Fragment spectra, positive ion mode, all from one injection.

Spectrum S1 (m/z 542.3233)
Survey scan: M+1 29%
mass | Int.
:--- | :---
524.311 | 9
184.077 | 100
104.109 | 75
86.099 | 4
lysophosphatidylcholine; LPC 20:5; C28H48NO7P; [M+H]+. Double-bond position and branching are not determined. RT 172 s.
Annotated peaks: 104.109 C5H14NO+ | 184.077 C12H10NO+

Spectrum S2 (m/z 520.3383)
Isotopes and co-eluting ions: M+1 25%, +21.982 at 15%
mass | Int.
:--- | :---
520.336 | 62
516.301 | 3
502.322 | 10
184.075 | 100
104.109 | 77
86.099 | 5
lysophosphatidylcholine; LPC 18:2; C26H50NO7P; [M+H]+. RT 176 s.
Annotated peaks: 86.099 C5H12N+ | 104.109 C5H14NO+ | 184.075 C5H15NO4P+

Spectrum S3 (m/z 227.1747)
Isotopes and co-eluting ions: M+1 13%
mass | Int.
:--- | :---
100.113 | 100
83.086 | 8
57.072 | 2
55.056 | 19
Ion formula C12H23N2O2+; adduct and structure open. RT 183 s.
Candidates for C12H22N2O2 [M+H]+, with the chance of each: 37% 1,8-diazacyclotetradecane-2,7-dione, O=C1CCCCC(=O)NCCCCCCN1 | 63% none of these
Annotated peaks: 55.056 C4H7+ (loss of C8H16N2O2) | 83.086 C6H11+ (loss of C6H12N2O2) | 100.113 C6H14N+ (loss of C6H9NO2)

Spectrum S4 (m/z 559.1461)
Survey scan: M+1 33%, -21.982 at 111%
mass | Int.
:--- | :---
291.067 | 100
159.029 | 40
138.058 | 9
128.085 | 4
Ion formula C20H24N8NaO10+; adduct and structure open. Class: Purine nucleosides. RT 209 s.

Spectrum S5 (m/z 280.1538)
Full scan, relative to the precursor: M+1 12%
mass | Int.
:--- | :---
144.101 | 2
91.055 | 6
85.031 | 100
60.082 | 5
[M]+, C15H22NO4, C[N+](C)(C)CC(CC(=O)O)OC(=O)Cc1ccccc1, Phenylacetyl-carnitine [level 2]. RT 217 s.
Annotated peaks: 60.082 C3H10N+ protonated trimethylamine | 91.055 C7H7+ benzyl/tropylium

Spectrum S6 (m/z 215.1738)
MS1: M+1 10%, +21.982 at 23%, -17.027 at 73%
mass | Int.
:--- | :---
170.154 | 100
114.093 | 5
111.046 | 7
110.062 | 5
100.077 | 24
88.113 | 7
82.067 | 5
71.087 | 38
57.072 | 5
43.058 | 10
Ion C11H23N2O2+, likely [M+H]+ of C11H22N2O2; structure open. Class: Fatty Acyls. RT 211 s.
Candidates for C11H22N2O2 [M+H]+, with the chance of each: 20% N'-pentylhexanediamide, CCCCCNC(=O)CCCCC(N)=O | 7% CCC(C)CNC(=O)CCCCC(N)=O (in silico) | 4% N'-(3-methylbutyl)hexanediamide, CC(C)CCNC(=O)CCCCC(N)=O | 69% none of these
Annotated peaks: 71.087 C5H11+ (loss of C6H12N2O2) | 82.067 C5H8N+ (loss of C6H15NO2) | 88.113 C5H14N+ (loss of C6H9NO2) | 100.077 C5H10NO+ (loss of C6H13NO) | 110.062 C6H8NO+ (loss of C5H15NO) | 111.046 C6H7O2+ (loss of C5H16N2) | 114.093 C6H12NO+ (loss of C5H11NO) | 170.154 C10H20NO+ (loss of CH3NO)

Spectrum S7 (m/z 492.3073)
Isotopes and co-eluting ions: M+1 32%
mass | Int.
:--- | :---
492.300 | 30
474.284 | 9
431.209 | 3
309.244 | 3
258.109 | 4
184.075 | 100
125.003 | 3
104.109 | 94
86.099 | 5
LPC 16:2, C24H46NO7P, [M+H]+; lysophosphatidylcholine by its class-specific fragments. The chain is known only by its carbons and double bonds. RT 179 s.
Annotated peaks: 86.099 C5H12N+ | 104.109 C5H14NO+ | 184.075 C5H15NO4P+

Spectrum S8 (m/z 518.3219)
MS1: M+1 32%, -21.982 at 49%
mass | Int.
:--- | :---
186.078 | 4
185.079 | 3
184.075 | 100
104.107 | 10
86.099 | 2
Ion formula C24H50NNaO7P+; adduct and structure open. Class: Glycerophospholipids. Another ion of the same compound would help confirm this. RT 173 s.
Annotated peaks: 104.107 C5H14NO+

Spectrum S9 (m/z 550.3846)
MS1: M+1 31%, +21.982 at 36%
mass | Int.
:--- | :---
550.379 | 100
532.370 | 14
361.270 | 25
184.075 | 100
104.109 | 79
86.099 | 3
Fragments are those of a lysophosphatidylcholine. Mass fits LPC 20:1, C28H56NO7P, as [M+H]+. The chain is known only by its carbons and double bonds. RT 171 s.
Annotated peaks: 104.109 C5H14NO+ | 184.075 C5H15NO4P+

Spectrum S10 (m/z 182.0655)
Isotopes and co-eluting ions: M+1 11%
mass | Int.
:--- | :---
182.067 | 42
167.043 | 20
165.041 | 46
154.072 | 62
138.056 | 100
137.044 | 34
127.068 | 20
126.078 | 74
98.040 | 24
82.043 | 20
Ion C6H8N5O2+, likely [M+H]+ of C6H7N5O2; structure open. Class: Imidazopyrimidines. RT 211 s.
Annotated peaks: 154.072 C5H8N5O+ (loss of CO) | 165.041 C6H5N4O2+ (loss of NH3) | 182.067 C6H8N5O2+ precursor

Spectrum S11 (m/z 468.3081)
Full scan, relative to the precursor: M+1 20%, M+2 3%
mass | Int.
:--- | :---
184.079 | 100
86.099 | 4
Ion formula C22H47NO7P+; adduct and structure open. Class: Glycerophospholipids. RT 174 s.
Annotated peaks: 184.079 C12H10NO+

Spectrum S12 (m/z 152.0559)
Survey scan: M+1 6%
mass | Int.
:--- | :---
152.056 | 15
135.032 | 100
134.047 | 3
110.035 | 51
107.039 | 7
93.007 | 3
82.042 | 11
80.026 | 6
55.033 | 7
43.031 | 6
[M+H]+ of guanine (C5H5N5O); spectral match. n1c(N)[nH]c2nc[nH]c2c1=O Could also be Isoguanine (Nc1nc(=O)[nH]c2nc[nH]c12). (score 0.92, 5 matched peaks). RT 215 s.
Annotated peaks: 110.035 C4H4N3O+ (loss of CH2N2) | 135.032 C5H3N4O+ (loss of NH3)

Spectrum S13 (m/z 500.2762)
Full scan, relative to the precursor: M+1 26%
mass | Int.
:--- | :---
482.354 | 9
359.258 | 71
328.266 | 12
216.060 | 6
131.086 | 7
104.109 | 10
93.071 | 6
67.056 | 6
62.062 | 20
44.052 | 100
[M+H]+ of LPE 20:5, C25H42NO7P (rule-based lipid annotation). RT 181 s.
Annotated peaks: 93.071 C7H9+ | 131.086 C10H11+ | 328.266 C22H34NO+ (loss of C3H9O6P) | 359.258 C23H35O3+ (loss of C2H8NO4P)

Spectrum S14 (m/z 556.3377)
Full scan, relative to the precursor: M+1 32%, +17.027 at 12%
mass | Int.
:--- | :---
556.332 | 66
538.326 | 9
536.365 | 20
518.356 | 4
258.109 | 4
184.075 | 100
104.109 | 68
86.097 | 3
lysophosphatidylcholine; LPC 21:5; C29H50NO7P; [M+H]+. RT 173 s.
Annotated peaks: 104.109 C5H14NO+ | 184.075 C5H15NO4P+

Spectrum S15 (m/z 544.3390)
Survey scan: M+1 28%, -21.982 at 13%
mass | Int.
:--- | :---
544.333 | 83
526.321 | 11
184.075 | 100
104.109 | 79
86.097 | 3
Fragments are those of a lysophosphatidylcholine. Mass fits LPC 20:4, C28H50NO7P, as [M+H]+. RT 171 s.
Annotated peaks: 104.109 C5H14NO+ | 184.075 C5H15NO4P+

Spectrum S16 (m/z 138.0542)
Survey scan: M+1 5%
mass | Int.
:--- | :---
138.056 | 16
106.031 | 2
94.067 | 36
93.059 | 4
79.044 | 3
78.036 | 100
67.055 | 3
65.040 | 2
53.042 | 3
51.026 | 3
[M+H]+, C7H7NO2, C[n+]1ccccc1C(=O)[O-], Homarine [level 2]. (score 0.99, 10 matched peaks). RT 204 s.
Annotated peaks: 65.040 C5H5+ (loss of C2H3NO2) | 67.055 C5H7+ (loss of C2HNO2) | 94.067 C6H8N+ (loss of CO2) | 106.031 C6H4NO+ (loss of CH4O) | 138.056 C7H8NO2+ precursor

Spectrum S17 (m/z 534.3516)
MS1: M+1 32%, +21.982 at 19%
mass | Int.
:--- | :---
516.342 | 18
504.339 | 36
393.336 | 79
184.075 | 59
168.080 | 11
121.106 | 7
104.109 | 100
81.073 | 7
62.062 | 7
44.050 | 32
Ion formula C27H53NO7P+; adduct and structure open. Class: Glycerophospholipids. RT 174 s.
Annotated peaks: 44.050 C2H6N+ | 104.109 C5H14NO+ | 168.080 C5H15NO3P+ | 184.075 C5H15NO4P+

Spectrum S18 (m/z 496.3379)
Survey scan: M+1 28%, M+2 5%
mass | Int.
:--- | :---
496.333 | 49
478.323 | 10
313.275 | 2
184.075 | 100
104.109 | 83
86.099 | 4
Level 3: LPC 16:0 | C24H50NO7P | [M+H]+. RT 174 s.
Annotated peaks: 86.099 C5H12N+ | 104.109 C5H14NO+ | 184.075 C5H15NO4P+

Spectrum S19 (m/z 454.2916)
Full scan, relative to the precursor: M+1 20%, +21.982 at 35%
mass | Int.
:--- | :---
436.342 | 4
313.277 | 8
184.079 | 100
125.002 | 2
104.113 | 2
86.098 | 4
Ion formula C21H45NO7P+; adduct and structure open. Class: Glycerophospholipids. RT 176 s.
Annotated peaks: 86.098 C5H12N+ | 184.079 C12H10NO+ | 313.277 C19H37O3+ (loss of C2H8NO4P)

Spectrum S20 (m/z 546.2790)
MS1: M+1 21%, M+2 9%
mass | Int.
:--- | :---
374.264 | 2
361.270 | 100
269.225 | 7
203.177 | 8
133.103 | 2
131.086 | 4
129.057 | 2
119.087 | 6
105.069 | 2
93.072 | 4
Ion formula C26H45NO9P+; adduct and structure open. Class: Glycerophospholipids. RT 214 s.
Annotated peaks: 119.087 C9H11+ | 131.086 C10H11+

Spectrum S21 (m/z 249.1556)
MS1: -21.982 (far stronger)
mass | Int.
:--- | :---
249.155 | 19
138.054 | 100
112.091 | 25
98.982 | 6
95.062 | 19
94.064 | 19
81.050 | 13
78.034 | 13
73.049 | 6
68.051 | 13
Ion formula C12H22N2NaO2+; adduct and structure open. Another ion of the same compound would help confirm this. RT 211 s.
Annotated peaks: 68.051 C4H6N+ (loss of C8H16NNaO2) | 78.034 C5H4N+ (loss of C7H18NNaO2) | 95.062 C5H7N2+ (loss of C7H15NaO2) | 138.054 C5H9NNaO2+ (loss of C7H13N)

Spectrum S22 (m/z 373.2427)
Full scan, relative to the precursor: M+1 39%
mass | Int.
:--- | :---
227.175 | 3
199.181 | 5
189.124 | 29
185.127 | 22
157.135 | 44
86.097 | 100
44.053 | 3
Ion C17H33N4O5+, likely [M+H]+ of C17H32N4O5; structure open. Class: Polypeptides. RT 215 s.
Annotated peaks: 86.097 C5H12N+ | 157.135 C8H17N2O+ | 189.124 C8H17N2O3+ (loss of C9H16N2O2) | 199.181 C11H23N2O+ (loss of C6H10N2O4)

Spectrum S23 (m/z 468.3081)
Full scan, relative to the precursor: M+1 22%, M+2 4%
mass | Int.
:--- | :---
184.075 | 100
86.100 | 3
Ion formula C22H47NO7P+; adduct and structure open. Class: Glycerophospholipids. RT 173 s.
Annotated peaks: 184.075 C5H15NO4P+

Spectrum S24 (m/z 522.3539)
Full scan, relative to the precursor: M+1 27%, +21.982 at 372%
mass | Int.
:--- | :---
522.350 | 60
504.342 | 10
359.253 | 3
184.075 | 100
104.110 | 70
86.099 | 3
C26H52NO7P, seen as [M+H]+: LPC 18:1. Double-bond position and branching are not determined. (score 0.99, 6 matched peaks). RT 173 s.
Annotated peaks: 86.099 C5H12N+ | 184.075 C5H15NO4P+

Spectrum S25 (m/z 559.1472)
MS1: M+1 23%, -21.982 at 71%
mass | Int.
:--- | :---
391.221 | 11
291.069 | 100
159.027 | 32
Ion formula C20H24N8NaO10+; adduct and structure open. Class: Purine nucleosides. RT 210 s.

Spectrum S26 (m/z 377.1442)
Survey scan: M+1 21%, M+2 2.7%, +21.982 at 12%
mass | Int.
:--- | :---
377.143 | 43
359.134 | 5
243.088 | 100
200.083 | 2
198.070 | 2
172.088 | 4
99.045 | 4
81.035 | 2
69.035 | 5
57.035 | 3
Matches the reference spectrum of Riboflavin. Formula C17H20N4O6, ion [M+H]+, structure c1(C)cc2nc3c(=O)[nH]c(=O)nc-3n(CC(O)C(O)C(O)CO)c2cc1C. Isomers are not excluded. Compound class: Pteridines and derivatives. RT 199 s.
Annotated peaks: 57.035 C3H5O+ | 69.035 C4H5O+ | 81.035 C5H5O+ | 99.045 C5H7O2+ | 172.088 C10H10N3+ | 200.083 C11H10N3O+ (loss of C6H11NO5)

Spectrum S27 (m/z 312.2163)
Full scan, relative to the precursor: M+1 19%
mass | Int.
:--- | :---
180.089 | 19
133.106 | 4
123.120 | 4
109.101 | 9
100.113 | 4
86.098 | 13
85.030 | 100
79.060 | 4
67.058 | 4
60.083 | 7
Ion formula C17H30NO4+; adduct and structure open. Another ion of the same compound would help confirm this. RT 178 s.
Annotated peaks: 85.030 C4H5O2+ | 86.098 C5H12N+ | 109.101 C8H13+

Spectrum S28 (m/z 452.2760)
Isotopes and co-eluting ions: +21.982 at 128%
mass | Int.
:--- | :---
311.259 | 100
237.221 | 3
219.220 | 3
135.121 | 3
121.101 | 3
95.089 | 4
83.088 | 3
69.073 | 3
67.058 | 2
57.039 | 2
[M+H]+ of LPE 16:1, C21H42NO7P (rule-based lipid annotation). RT 177 s.
Annotated peaks: 311.259 C19H35O3+ (loss of C2H8NO4P)

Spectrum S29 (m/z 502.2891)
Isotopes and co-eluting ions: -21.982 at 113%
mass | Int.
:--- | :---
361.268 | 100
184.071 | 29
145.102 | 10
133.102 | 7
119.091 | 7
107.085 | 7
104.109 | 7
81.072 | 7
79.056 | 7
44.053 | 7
Ion formula C23H46NNaO7P+; adduct and structure open. Class: Glycerophospholipids. Another ion of the same compound would help confirm this. RT 176 s.
Annotated peaks: 79.056 C6H7+ | 81.072 C6H9+ | 104.109 C5H14NO+ | 133.102 C10H13+ | 145.102 C11H13+

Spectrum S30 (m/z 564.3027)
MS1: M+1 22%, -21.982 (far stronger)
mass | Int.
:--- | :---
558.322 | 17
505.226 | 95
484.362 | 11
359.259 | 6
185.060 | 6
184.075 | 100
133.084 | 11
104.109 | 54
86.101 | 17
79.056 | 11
Ion formula C28H48NNaO7P+; adduct and structure open. Class: Glycerophospholipids. Another ion of the same compound would help confirm this. RT 174 s.
Annotated peaks: 79.056 C6H7+ | 104.109 C5H14NO+

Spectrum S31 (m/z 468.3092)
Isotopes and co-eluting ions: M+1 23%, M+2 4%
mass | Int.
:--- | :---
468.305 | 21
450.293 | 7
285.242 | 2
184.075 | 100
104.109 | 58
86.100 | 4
Lipid: LPC 14:0 (C22H46NO7P, [M+H]+). The spectrum gives chain length, not branching or attachment site. RT 179 s.
Annotated peaks: 104.109 C5H14NO+ | 184.075 C5H15NO4P+

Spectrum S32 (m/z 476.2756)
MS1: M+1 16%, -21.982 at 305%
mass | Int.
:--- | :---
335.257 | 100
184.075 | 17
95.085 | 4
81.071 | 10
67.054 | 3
Ion formula C21H44NNaO7P+; adduct and structure open. Class: Glycerophospholipids. Another ion of the same compound would help confirm this. RT 177 s.
Annotated peaks: 81.071 C6H9+ | 335.257 C19H36NaO3+ (loss of C2H8NO4P)

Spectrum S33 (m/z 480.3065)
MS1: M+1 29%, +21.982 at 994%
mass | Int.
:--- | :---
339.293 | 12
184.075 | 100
Ion formula C23H47NO7P+; adduct and structure open. Class: Glycerophospholipids. RT 173 s.
Annotated peaks: 184.075 C5H15NO4P+ | 339.293 C21H39O3+ (loss of C2H8NO4P)

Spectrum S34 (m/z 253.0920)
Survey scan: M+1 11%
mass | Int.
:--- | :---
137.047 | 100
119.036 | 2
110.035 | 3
Deoxyinosine, C10H12N4O4, [M+H]+, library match (level 2). SMILES O=c1nc[nH]c2c1ncn2C1CC(O)C(CO)O1 Stereochemistry is not determined. RT 171 s.
Annotated peaks: 110.035 C4H4N3O+ (loss of C6H9NO3) | 137.047 C5H5N4O+ (piece *n1cnc2c(=O)nc[nH]c21)

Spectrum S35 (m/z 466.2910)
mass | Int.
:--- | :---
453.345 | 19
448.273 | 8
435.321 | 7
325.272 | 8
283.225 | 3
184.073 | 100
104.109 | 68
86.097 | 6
Ion formula C22H45NO7P+; adduct and structure open. Class: Glycerophospholipids. RT 182 s.
Annotated peaks: 86.097 C5H12N+ | 104.109 C5H14NO+

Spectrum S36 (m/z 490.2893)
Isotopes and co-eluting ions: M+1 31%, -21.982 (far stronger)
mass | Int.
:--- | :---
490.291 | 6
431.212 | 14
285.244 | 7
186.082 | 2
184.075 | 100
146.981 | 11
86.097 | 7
Ion formula C22H46NNaO7P+; adduct and structure open. Class: Glycerophospholipids. RT 174 s.
Annotated peaks: 86.097 C5H12N+ | 285.244 C17H33O3+ | 490.291 C22H46NNaO7P+ precursor

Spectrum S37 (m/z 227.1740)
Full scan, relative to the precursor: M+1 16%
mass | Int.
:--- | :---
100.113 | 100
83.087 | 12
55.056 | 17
Ion formula C12H23N2O2+; adduct and structure open. RT 215 s.
Candidates for C12H22N2O2 [M+H]+, with the chance of each: 37% 1,8-diazacyclotetradecane-2,7-dione, O=C1CCCCC(=O)NCCCCCCN1 | 63% none of these
Annotated peaks: 83.087 C6H11+ (loss of C6H12N2O2) | 100.113 C6H14N+ (loss of C6H9NO2)

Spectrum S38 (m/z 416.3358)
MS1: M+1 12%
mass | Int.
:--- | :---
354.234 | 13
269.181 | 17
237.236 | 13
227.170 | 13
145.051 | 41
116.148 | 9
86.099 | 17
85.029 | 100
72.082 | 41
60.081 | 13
[M+H]+ of CAR 16:0;O, C23H45NO5 (rule-based lipid annotation). Only the carbons, unsaturation and extra oxygens of the chain are known. RT 174 s.
Annotated peaks: 60.081 C3H10N+ | 72.082 C4H10N+ | 85.029 C4H5O2+ | 86.099 C5H12N+ | 145.051 C6H9O4+

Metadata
Source: Haliotis discus hannai
Mass spectrometer: ABI Sciex 5600 TripleTOF
Study design: Juvenile Pacific abalone were acclimated at 10 °C or 30 °C for 62 days, then exposed to acute 31 °C heat stress. Hepatopancreas metabolomes were compared before and after heat exposure to study metabolic adaptation to heat.
Method: positive ion mode, HILIC
Material: hepatopancreas
Treatment: 31 °C acute heat for 3 hours
Acclimation: 30 °C for 62 days
This injection: heat exposure: group H exposure to 31°C for 3hours
Title: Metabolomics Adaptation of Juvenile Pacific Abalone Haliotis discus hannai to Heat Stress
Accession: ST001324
